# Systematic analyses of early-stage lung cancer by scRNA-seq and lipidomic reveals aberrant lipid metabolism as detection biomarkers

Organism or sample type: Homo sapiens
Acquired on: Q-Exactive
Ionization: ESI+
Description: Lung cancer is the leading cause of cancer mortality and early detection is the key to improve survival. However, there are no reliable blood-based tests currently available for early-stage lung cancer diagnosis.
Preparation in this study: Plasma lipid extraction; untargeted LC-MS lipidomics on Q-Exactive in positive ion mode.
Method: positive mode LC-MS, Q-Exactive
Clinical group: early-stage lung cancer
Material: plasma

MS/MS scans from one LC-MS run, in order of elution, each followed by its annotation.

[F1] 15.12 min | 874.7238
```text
  69.071 274 [C5H9+]
  71.086 388 [C5H11+]
  81.071 519 [C6H9+]
  85.102 389 [C6H13+]
  95.086 637 [C7H11+]
  102.128 999 [C6H16N+]
  109.102 376 [C8H13+]
  184.073 624 [C5H15NO4P+]
  277.216 343 [C18H29O2+]
  313.273 285 [C19H37O3+]
  367.337 292 [C27H43+]
  523.475 320 [C33H63O4+]
  601.460 487 [C34H66O6P+]
  629.492 328 [C36H70O6P+]
```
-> Lipid: PC 42:0 (C50H100NO8P, [M+H]+).

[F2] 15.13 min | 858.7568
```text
  81.071 66 [C6H9+]
  88.113 999
  91.931 44
  95.086 74 [C7H11+]
  107.086 44 [C8H11+]
  159.117 82 [C12H15+]
  184.073 90
  277.217 54 [C18H29O2+]
  367.336 147 [C27H43+]
  368.340 59
  399.362 152 [C28H47O+]
  400.367 57
  403.313 68
  405.311 74
```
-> Ion formula C54H100NO6+; adduct and structure open. Estimated probability 0.92.

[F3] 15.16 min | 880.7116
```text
  86.097 189 [C5H12N+]
  95.086 26
  125.000 106 [C2H6O4P+]
  184.074 999 [C5H15NO4P+]
  185.077 64
  880.711 99 [C52H99NO7P+ precursor]
```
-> Lipid: PC O-44:4 (C52H98NO7P, [M+H]+).

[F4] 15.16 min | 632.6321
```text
  81.071 35
  82.066 83 [C5H8N+]
  93.070 26
  95.086 29
  252.269 68 [C17H34N+]
  264.269 999 [C18H34N+]
  265.273 81
  282.279 109 [C18H36NO+]
  614.626 46 [C42H80NO+]
  632.635 253 [C42H82NO2+ precursor]
```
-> Ion formula C42H82NO2+; adduct and structure open. Likely class: Sphingolipids. Estimated probability 1.00.

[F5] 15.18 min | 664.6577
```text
  67.055 41 [C5H7+]
  81.071 59 [C6H9+]
  82.066 107 [C5H8N+]
  95.086 53 [C7H11+]
  147.118 44 [C11H15+]
  264.269 340 [C18H34N+]
  266.285 85 [C18H36N+]
  278.284 999 [C19H36N+]
  279.288 111
  296.295 125 [C19H38NO+]
  369.352 122
  628.640 68 [C43H82NO+]
  646.650 360 [C43H84NO2+]
  647.654 92
```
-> ceramide; Cer 43:1;O2; C43H85NO3; [M+H]+.

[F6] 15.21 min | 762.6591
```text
  57.071 177 [C4H9+]
  67.055 218 [C5H7+]
  69.071 150 [C5H9+]
  71.086 163 [C5H11+]
  81.071 348 [C6H9+]
  83.086 156 [C6H11+]
  86.097 153 [C5H12N+]
  95.086 368 [C7H11+]
  184.074 999
  185.077 154
  463.378 178 [C29H51O4+]
  465.394 207 [C29H53O4+]
  467.409 168 [C29H55O4+]
  489.394 186 [C31H53O4+]
```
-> Level 4: C47H88NO6+.

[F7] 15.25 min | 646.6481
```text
  67.055 36
  79.055 31
  81.071 55 [C6H9+]
  82.066 113 [C5H8N+]
  95.086 35
  252.268 82 [C17H34N+]
  264.269 999 [C18H34N+]
  265.272 75
  278.284 247 [C19H36N+]
  282.280 131 [C18H36NO+]
  292.300 45 [C20H38N+]
  296.296 36
  628.638 59 [C43H82NO+]
  646.650 261 [C43H84NO2+ precursor]
```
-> Head-group and chain ions give ceramide: Cer 18:1;O2/25:0, C43H85NO3, [M+H-H2O]+. Double-bond positions are not determined.

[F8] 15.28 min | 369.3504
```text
  69.071 116 [C5H9+]
  81.071 340 [C6H9+]
  83.086 161 [C6H11+]
  95.086 311 [C7H11+]
  107.086 116 [C8H11+]
  109.102 296 [C8H13+]
  121.102 121 [C9H13+]
  133.101 116 [C10H13+]
  135.117 228 [C10H15+]
  147.117 327 [C11H15+]
  149.133 132 [C11H17+]
  161.133 375 [C12H17+]
  175.148 153 [C13H19+]
  369.352 999 [C27H45+ precursor]
```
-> Ion formula C27H45+; adduct and structure open. Likely class: Steroids and steroid derivatives. Estimated probability 1.00.

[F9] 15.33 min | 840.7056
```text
  67.055 834 [C5H7+]
  69.071 268 [C5H9+]
  79.055 446 [C6H7+]
  81.071 999 [C6H9+]
  93.071 613 [C7H9+]
  95.086 869 [C7H11+]
  107.086 452 [C8H11+]
  109.102 409 [C8H13+]
  121.102 389 [C9H13+]
  135.117 265 [C10H15+]
  184.074 937
  543.441 408 [C35H59O4+]
  545.457 580 [C35H61O4+]
  599.504 357 [C39H67O4+]
```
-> Formula only (level 4): ion C53H94NO6+; adduct uncertain.

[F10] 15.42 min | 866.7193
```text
  67.055 607 [C5H7+]
  69.071 382 [C5H9+]
  79.055 405 [C6H7+]
  81.071 777 [C6H9+]
  93.070 540 [C7H9+]
  95.086 720 [C7H11+]
  105.070 393 [C8H9+]
  109.102 433 [C8H13+]
  121.102 383 [C9H13+]
  159.117 492 [C12H15+]
  367.336 826 [C27H43+]
  399.362 999 [C28H47O+]
  400.367 321
  403.313 321
```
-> Ion formula C55H96NO6+; adduct and structure open. Likely class: Glycerolipids. Estimated probability 0.93.

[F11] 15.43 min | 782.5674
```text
  59.061 159
  60.082 43 [C3H10N+]
  86.097 223 [C5H12N+]
  88.113 112 [C5H14N+]
  91.930 74
  95.086 43 [C7H11+]
  125.001 77
  146.982 113 [C2H5NaO4P+]
  184.074 999
  264.268 47
  367.335 58
  399.363 105
  599.501 30
  782.565 142 [C42H82NNaO8P+ precursor]
```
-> Ion formula C42H82NNaO8P+; adduct and structure open. Likely class: Glycerophospholipids. Another ion of the same compound would help confirm this. Estimated probability 0.95.

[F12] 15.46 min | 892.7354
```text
  67.055 890 [C5H7+]
  69.071 336 [C5H9+]
  79.055 554 [C6H7+]
  81.071 999 [C6H9+]
  91.055 490 [C7H7+]
  93.071 810 [C7H9+]
  95.086 780 [C7H11+]
  107.086 364 [C8H11+]
  109.102 342 [C8H13+]
  119.086 308 [C9H11+]
  121.102 341 [C9H13+]
  595.472 450 [C39H63O4+]
  597.488 919 [C39H65O4+]
  599.505 297 [C39H67O4+]
```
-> [M+NH4]+ of TG 54:8, C57H94O6 (rule-based lipid annotation). Only the total of carbons and double bonds is known.

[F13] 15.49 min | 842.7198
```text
  59.061 235
  67.055 711 [C5H7+]
  69.071 371 [C5H9+]
  79.055 295 [C6H7+]
  81.071 759 [C6H9+]
  83.086 259 [C6H11+]
  93.070 346 [C7H9+]
  95.086 700 [C7H11+]
  109.102 344 [C8H13+]
  121.102 315 [C9H13+]
  135.117 203 [C10H15+]
  184.074 331
  545.457 999 [C35H61O4+]
  599.504 403 [C39H67O4+]
```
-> Lipid: TG 50:5 (C53H92O6, [M+NH4]+). Sum composition; the individual chains are not resolved.

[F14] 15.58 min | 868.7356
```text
  67.055 719 [C5H7+]
  69.071 346 [C5H9+]
  79.055 343 [C6H7+]
  81.071 999 [C6H9+]
  83.086 242 [C6H11+]
  93.071 492 [C7H9+]
  95.086 789 [C7H11+]
  107.086 273 [C8H11+]
  109.102 310 [C8H13+]
  121.102 388 [C9H13+]
  135.117 235 [C10H15+]
  571.473 769 [C37H63O4+]
  573.489 548 [C37H65O4+]
  597.489 543 [C39H65O4+]
```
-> triacylglycerol; TG 52:6; C55H94O6; [M+NH4]+.

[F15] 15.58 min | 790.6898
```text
  57.071 360 [C4H9+]
  67.055 579 [C5H7+]
  69.071 525 [C5H9+]
  71.086 553 [C5H11+]
  81.071 859 [C6H9+]
  83.086 411 [C6H11+]
  95.086 999 [C7H11+]
  97.102 371 [C7H13+]
  109.102 398 [C8H13+]
  184.074 853
  491.410 468 [C31H55O4+]
  493.426 650 [C31H57O4+]
  517.426 450 [C33H57O4+]
  575.505 396 [C37H67O4+]
```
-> The ion is best explained as C49H92NO6+.

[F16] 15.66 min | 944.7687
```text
  67.055 798 [C5H7+]
  79.055 433 [C6H7+]
  81.071 746 [C6H9+]
  91.055 479 [C7H7+]
  93.071 516 [C7H9+]
  95.086 779 [C7H11+]
  105.070 294 [C8H9+]
  107.086 238 [C8H11+]
  109.102 270 [C8H13+]
  119.086 231 [C9H11+]
  121.102 238 [C9H13+]
  131.086 208 [C10H11+]
  599.505 999 [C39H67O4+]
  647.506 348 [C43H67O4+]
```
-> Level 3: TG 58:10 | C61H98O6 | [M+NH4]+. Sum composition; the individual chains are not resolved.

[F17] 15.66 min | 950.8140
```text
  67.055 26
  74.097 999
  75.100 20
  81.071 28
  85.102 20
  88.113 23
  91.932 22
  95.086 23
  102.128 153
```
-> Ion formula C61H108NO6+; adduct and structure open. Likely class: Glycerolipids. Estimated probability 0.96.

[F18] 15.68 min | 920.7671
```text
  67.055 822 [C5H7+]
  79.055 477 [C6H7+]
  81.071 999 [C6H9+]
  91.055 340 [C7H7+]
  93.071 667 [C7H9+]
  95.086 789 [C7H11+]
  107.086 320 [C8H11+]
  109.102 363 [C8H13+]
  119.086 275 [C9H11+]
  121.102 333 [C9H13+]
  597.488 319 [C39H65O4+]
  599.506 320 [C39H67O4+]
  623.505 713 [C41H67O4+]
  625.520 332 [C41H69O4+]
```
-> Level 3: TG 56:8 | C59H98O6 | [M+NH4]+. Only the total of carbons and double bonds is known.

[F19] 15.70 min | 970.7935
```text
  79.055 732 [C6H7+]
  81.071 999 [C6H9+]
  91.055 690 [C7H7+]
  93.071 759 [C7H9+]
  95.086 793 [C7H11+]
  105.071 410 [C8H9+]
  107.086 432 [C8H11+]
  109.102 320 [C8H13+]
  117.070 312 [C9H9+]
  119.086 410 [C9H11+]
  121.102 415 [C9H13+]
  131.086 375 [C10H11+]
  133.102 339 [C10H13+]
  625.518 651 [C41H69O4+]
```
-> Ion formula C63H104NO6+; adduct and structure open. Likely class: Glycerolipids. Estimated probability 1.00.

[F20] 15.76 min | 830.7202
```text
  67.055 510 [C5H7+]
  69.071 246 [C5H9+]
  79.055 268 [C6H7+]
  81.071 743 [C6H9+]
  83.086 291 [C6H11+]
  93.071 269 [C7H9+]
  95.086 641 [C7H11+]
  107.086 213 [C8H11+]
  109.102 317 [C8H13+]
  121.102 310 [C9H13+]
  184.074 999
  533.457 323 [C34H61O4+]
  535.473 315 [C34H63O4+]
  573.488 327 [C37H65O4+]
```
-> Formula only (level 4): ion C52H96NO6+; adduct uncertain.
